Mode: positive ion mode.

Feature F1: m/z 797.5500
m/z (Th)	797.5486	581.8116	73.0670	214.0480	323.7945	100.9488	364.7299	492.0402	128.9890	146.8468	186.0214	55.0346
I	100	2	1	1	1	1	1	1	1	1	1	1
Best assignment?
Unknown. RT = 1096 s

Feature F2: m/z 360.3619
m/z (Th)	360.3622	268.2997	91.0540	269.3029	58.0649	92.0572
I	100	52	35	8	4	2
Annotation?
Cetalkonium, CCCCCCCCCCCCCCCC[N+](C)(C)Cc1ccccc1 or a close isomer (C25H46N, [M]+). Class: Benzene and substituted derivatives. (p = 0.97). RT = 1100 s.
Possible structures for C25H46N [M]+ (probability): Cetalkonium, CCCCCCCCCCCCCCCC[N+](C)(C)Cc1ccccc1 0.97; something else 0.03
Peak assignments: m/z 58.0649 C3H8N+; m/z 91.0540 C7H7+; m/z 268.2997 C18H38N+; m/z 360.3622 C25H46N+ (precursor)

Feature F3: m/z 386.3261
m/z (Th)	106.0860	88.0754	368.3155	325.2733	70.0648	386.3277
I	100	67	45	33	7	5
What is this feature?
Composition C22H44NO4+; not identified further. (p = 1.00). RT = 1103 s.
Peak assignments: m/z 70.0648 C4H8N+; m/z 88.0754 C4H10NO+; m/z 106.0860 C4H12NO2+; m/z 325.2733 C20H37O3+; m/z 368.3155 C22H42NO3+; m/z 386.3277 C22H44NO4+ (precursor)

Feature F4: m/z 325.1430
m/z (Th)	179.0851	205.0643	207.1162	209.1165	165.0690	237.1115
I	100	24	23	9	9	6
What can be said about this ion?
Likely formula C20H20O4 ([M+H]+, ion C20H21O4+). (p = 0.94). RT = 1110 s.
Possible structures for C20H20O4 [M+H]+ (probability): ethyl 9-(2-ethoxy-2-oxoethyl)fluorene-9-carboxylate, CCOC(=O)CC1(C(=O)OCC)c2ccccc2-c2ccccc21 0.30; CCOC(=O)C1(C(=O)OCC)Cc2ccccc2-c2ccccc21 (in silico) 0.08; diethyl 2-(9H-fluoren-9-yl)propanedioate, CCOC(=O)C(C(=O)OCC)C1c2ccccc2-c2ccccc21 0.07; something else 0.55
Peak assignments: m/z 165.0690 C13H9+; m/z 179.0851 C14H11+; m/z 205.0643 C15H9O+; m/z 207.1162 C16H15+; m/z 209.1165 C12H17O3+; m/z 237.1115 C13H17O4+

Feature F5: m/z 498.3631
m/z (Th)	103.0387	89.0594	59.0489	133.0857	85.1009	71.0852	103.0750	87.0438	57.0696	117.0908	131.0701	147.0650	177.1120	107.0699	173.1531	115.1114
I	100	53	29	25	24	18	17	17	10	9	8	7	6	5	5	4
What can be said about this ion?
Likely formula C24H48O9 ([M+NH4]+, ion C24H52NO9+). (p = 0.99). RT = 1114 s.
Possible structures for C24H48O9 [M+NH4]+ (probability): CCCCCCCCCCOCCOCCOCCOCCOCCOCCOCC(=O)O 0.58; something else 0.42
Peak assignments: m/z 57.0696 C4H9+; m/z 59.0489 C3H7O+; m/z 71.0852 C5H11+; m/z 85.1009 C6H13+; m/z 87.0438 C4H7O2+; m/z 89.0594 C4H9O2+; m/z 103.0387 C4H7O3+; m/z 103.0750 C5H11O2+; m/z 107.0699 C4H11O3+; m/z 115.1114 C7H15O+; m/z 117.0908 C6H13O2+; m/z 131.0701 C6H11O3+; m/z 133.0857 C6H13O3+; m/z 147.0650 C6H11O4+; m/z 173.1531 C10H21O2+; m/z 177.1120 C8H17O4+

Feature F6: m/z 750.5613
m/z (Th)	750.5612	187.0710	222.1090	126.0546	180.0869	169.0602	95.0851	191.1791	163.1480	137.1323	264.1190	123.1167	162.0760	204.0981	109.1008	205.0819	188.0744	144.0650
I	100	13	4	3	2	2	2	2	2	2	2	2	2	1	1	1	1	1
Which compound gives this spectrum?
Likely formula C42H75N3O8 ([M+H]+, ion C42H76N3O8+). (p = 0.96). RT = 1118 s.
Possible structures for C42H75N3O8 [M+H]+ (probability): bacteriohopane-,32,33,34-triol-35-cyclitolguanine, CC(CCC(O)C(O)C(O)COC1C(N=C(N)N)C(O)C(O)C1(O)CO)C1CCC2(C)C1CCC1(C)C2CCC2C3(C)CCCC(C)(C)C3CCC21C 0.43; something else 0.57
Peak assignments: m/z 95.0851 C7H11+; m/z 109.1008 C8H13+; m/z 123.1167 C9H15+; m/z 126.0546 C6H8NO2+; m/z 137.1323 C10H17+; m/z 144.0650 C6H10NO3+; m/z 162.0760 C6H12NO4+; m/z 163.1480 C12H19+; m/z 169.0602 C7H9N2O3+; m/z 180.0869 C6H14NO5+; m/z 187.0710 C7H11N2O4+; m/z 191.1791 C14H23+; m/z 204.0981 C7H14N3O4+; m/z 205.0819 C7H13N2O5+; m/z 264.1190 C9H18N3O6+; m/z 750.5612 C42H76N3O8+ (precursor)

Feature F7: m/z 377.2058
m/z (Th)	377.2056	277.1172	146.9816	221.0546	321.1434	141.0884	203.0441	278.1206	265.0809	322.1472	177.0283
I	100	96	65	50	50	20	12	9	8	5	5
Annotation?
Likely formula C16H35O6P ([M+Na]+, ion C16H35NaO6P+). (p = 0.99). RT = 1118 s.
Possible structures for C16H35O6P [M+Na]+ (probability): CCCCOCCOP(=O)(OCCCC)OCCOCCCC (in silico) 0.22; something else 0.78
Peak assignments: m/z 141.0884 C6H14NaO2+; m/z 146.9816 C2H5NaO4P+; m/z 177.0283 C4H11NaO4P+; m/z 203.0441 C6H13NaO4P+; m/z 221.0546 C6H15NaO5P+; m/z 265.0809 C8H19NaO6P+; m/z 277.1172 C10H23NaO5P+; m/z 321.1434 C12H27NaO6P+; m/z 377.2056 C16H35NaO6P+ (precursor)

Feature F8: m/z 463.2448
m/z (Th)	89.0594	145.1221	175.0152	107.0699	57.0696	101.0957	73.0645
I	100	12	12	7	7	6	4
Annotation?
Composition C22H40O8P+; not identified further. (p = 0.91). RT = 1119 s.
Peak assignments: m/z 57.0696 C4H9+; m/z 73.0645 C4H9O+; m/z 89.0594 C4H9O2+; m/z 101.0957 C6H13O+; m/z 107.0699 C4H11O3+; m/z 145.1221 C8H17O2+; m/z 175.0152 C6H8O4P+

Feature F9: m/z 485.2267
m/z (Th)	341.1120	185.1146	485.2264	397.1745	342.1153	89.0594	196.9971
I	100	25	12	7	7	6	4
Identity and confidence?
Likely formula C22H39O8P ([M+Na]+, ion C22H39NaO8P+). (p = 0.95). RT = 1120 s.
Possible structures for C22H39O8P [M+Na]+ (probability): CCCCOCCOCCOP(=O)(OCCOCCOCCCC)Oc1ccccc1 (in silico) 0.21; something else 0.79
Peak assignments: m/z 89.0594 C4H9O2+; m/z 185.1146 C8H18NaO3+; m/z 196.9971 C6H7NaO4P+; m/z 341.1120 C14H23NaO6P+; m/z 397.1745 C18H31NaO6P+; m/z 485.2264 C22H39NaO8P+ (precursor)

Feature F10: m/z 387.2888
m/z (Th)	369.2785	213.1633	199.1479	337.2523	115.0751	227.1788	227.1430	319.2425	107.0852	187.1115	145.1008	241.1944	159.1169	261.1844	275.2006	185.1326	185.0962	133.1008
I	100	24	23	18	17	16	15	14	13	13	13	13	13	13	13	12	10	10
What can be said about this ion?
Composition C25H39O3+; not identified further. (p = 1.00). RT = 1122 s.
Peak assignments: m/z 107.0852 C8H11+; m/z 115.0751 C6H11O2+; m/z 133.1008 C10H13+; m/z 145.1008 C11H13+; m/z 159.1169 C12H15+; m/z 185.0962 C13H13O+; m/z 185.1326 C14H17+; m/z 187.1115 C13H15O+; m/z 199.1479 C15H19+; m/z 213.1633 C16H21+; m/z 227.1430 C16H19O+; m/z 227.1788 C17H23+; m/z 241.1944 C18H25+; m/z 261.1844 C17H25O2+; m/z 275.2006 C18H27O2+; m/z 337.2523 C24H33O+; m/z 369.2785 C25H37O2+

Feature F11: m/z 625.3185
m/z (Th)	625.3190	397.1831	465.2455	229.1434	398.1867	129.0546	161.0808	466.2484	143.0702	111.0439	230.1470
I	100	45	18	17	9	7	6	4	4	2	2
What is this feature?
Likely formula C30H50O12 ([M+Na]+, ion C30H50NaO12+). (p = 0.98). RT = 1163 s.
Peak assignments: m/z 111.0439 C6H7O2+; m/z 129.0546 C6H9O3+; m/z 143.0702 C7H11O3+; m/z 161.0808 C7H13O4+; m/z 229.1434 C12H21O4+; m/z 397.1831 C18H30NaO8+; m/z 465.2455 C23H38NaO8+; m/z 625.3190 C30H50NaO12+ (precursor)

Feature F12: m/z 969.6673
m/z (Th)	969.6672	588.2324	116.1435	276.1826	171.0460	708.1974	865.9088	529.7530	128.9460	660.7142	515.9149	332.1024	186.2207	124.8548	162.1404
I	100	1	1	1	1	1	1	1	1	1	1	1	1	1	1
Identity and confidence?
Unassigned. RT = 1185 s

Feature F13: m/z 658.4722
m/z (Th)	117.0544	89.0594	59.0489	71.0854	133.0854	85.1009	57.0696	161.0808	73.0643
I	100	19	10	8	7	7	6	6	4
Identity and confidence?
Likely formula C32H64O12 ([M+NH4]+, ion C32H68NO12+). (p = 0.99). RT = 1195 s.
Possible structures for C32H64O12 [M+NH4]+ (probability): CCCCCCCCCCCOCCOCCOCCOCCOCCOCCOCCOCCOCCOCC(=O)OC (in silico) 0.21; something else 0.79
Peak assignments: m/z 57.0696 C4H9+; m/z 59.0489 C3H7O+; m/z 71.0854 C5H11+; m/z 73.0643 C4H9O+; m/z 85.1009 C6H13+; m/z 89.0594 C4H9O2+; m/z 117.0544 C5H9O3+; m/z 133.0854 C6H13O3+; m/z 161.0808 C7H13O4+

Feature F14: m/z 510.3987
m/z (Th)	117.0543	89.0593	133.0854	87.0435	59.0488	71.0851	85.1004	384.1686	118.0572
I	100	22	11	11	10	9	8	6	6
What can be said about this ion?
Likely formula C26H52O8 ([M+NH4]+, ion C26H56NO8+). (p = 0.97). RT = 1207 s.
Possible structures for C26H52O8 [M+NH4]+ (probability): CCCCCCCCCCCCCOCCOCCOCCOCCOCCOCC(=O)OC 0.49; CCCCCCCCCCCCOCCOCCOCCOCCOCCOCCC(=O)OC 0.13; CCCCCCCCCCCCCOCCOCCOCCOCCOCCOCCC(=O)O 0.05; something else 0.33
Peak assignments: m/z 59.0488 C3H7O+; m/z 71.0851 C5H11+; m/z 85.1004 C6H13+; m/z 87.0435 C4H7O2+; m/z 89.0593 C4H9O2+; m/z 117.0543 C5H9O3+; m/z 133.0854 C6H13O3+

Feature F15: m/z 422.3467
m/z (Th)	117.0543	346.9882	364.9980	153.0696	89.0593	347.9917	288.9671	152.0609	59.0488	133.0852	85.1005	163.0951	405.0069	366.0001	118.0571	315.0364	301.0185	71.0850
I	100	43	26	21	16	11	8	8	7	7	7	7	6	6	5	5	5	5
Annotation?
Likely formula C22H44O6 ([M+NH4]+, ion C22H48NO6+). (p = 0.92). RT = 1215 s.
Possible structures for C22H44O6 [M+NH4]+ (probability): methyl 2-[2-[2-(2-tridecoxyethoxy)ethoxy]ethoxy]acetate, CCCCCCCCCCCCCOCCOCCOCCOCC(=O)OC 0.49; 3-[2-[2-(2-tridecoxyethoxy)ethoxy]ethoxy]propanoic acid, CCCCCCCCCCCCCOCCOCCOCCOCCC(=O)O 0.04; something else 0.47
Peak assignments: m/z 59.0488 C3H7O+; m/z 71.0850 C5H11+; m/z 85.1005 C6H13+; m/z 117.0543 C5H9O3+

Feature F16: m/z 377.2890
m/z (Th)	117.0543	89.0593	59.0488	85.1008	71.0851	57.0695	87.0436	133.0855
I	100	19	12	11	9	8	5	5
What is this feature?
Likely formula C20H40O6 ([M+H]+, ion C20H41O6+). (p = 0.99). RT = 1216 s.
Possible structures for C20H40O6 [M+H]+ (probability): CCCCCCCCCCCOCCOCCOCCOCC(=O)OC (in silico) 0.15; something else 0.85
Peak assignments: m/z 57.0695 C4H9+; m/z 59.0488 C3H7O+; m/z 71.0851 C5H11+; m/z 85.1008 C6H13+; m/z 87.0436 C4H7O2+; m/z 89.0593 C4H9O2+; m/z 117.0543 C5H9O3+; m/z 133.0855 C6H13O3+

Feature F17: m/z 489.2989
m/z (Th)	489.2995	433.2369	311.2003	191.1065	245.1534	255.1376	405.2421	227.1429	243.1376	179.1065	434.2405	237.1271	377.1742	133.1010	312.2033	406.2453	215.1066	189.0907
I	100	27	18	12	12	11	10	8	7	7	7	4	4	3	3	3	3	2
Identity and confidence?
Ion formula probably C32H41O4+. (p = 0.67). RT = 1233 s.
Peak assignments: m/z 133.1010 C10H13+; m/z 179.1065 C11H15O2+; m/z 189.0907 C12H13O2+; m/z 191.1065 C12H15O2+; m/z 215.1066 C14H15O2+; m/z 227.1429 C16H19O+; m/z 237.1271 C17H17O+; m/z 243.1376 C16H19O2+; m/z 245.1534 C16H21O2+; m/z 255.1376 C17H19O2+; m/z 311.2003 C21H27O2+; m/z 377.1742 C24H25O4+; m/z 405.2421 C27H33O3+; m/z 433.2369 C28H33O4+; m/z 489.2995 C32H41O4+ (precursor)

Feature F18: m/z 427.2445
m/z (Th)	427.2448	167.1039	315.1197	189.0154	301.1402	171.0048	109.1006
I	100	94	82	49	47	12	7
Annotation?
Likely formula C24H36O5 ([M+Na]+, ion C24H36NaO5+). Class: Benzene and substituted derivatives. (p = 0.98). RT = 1234 s.
Possible structures for C24H36O5 [M+Na]+ (probability): CCCCC(CC)COC(=O)c1ccccc1C(=O)OCC(CC)CCC(C)=O (in silico) 0.08; 2-O-octanoyl 1-O-octyl benzene-1,2-dicarboxylate, CCCCCCCCOC(=O)c1ccccc1C(=O)OC(=O)CCCCCCC 0.05; something else 0.87
Peak assignments: m/z 109.1006 C8H13+; m/z 167.1039 C8H16NaO2+; m/z 189.0154 C8H6NaO4+; m/z 301.1402 C16H22NaO4+; m/z 315.1197 C16H20NaO5+; m/z 427.2448 C24H36NaO5+ (precursor)

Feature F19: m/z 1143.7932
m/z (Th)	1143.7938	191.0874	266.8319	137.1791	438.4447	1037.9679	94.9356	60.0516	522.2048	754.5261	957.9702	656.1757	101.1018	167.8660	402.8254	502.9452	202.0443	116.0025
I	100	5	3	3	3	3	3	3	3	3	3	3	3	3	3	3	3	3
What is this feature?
No confident match or formula. RT = 1242 s

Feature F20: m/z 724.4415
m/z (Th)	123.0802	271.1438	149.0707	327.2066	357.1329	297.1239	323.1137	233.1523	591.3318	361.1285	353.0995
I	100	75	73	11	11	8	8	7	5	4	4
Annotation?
Not annotated. RT = 1249 s

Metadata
Source given for the study: environmental samples
Instrument: Q Exactive
Preparation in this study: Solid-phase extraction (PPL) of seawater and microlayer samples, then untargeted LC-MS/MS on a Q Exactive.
Material: sea surface microlayer
Extract: solid-phase extraction (PPL)
Setting: seaspray mesocosm
Dataset: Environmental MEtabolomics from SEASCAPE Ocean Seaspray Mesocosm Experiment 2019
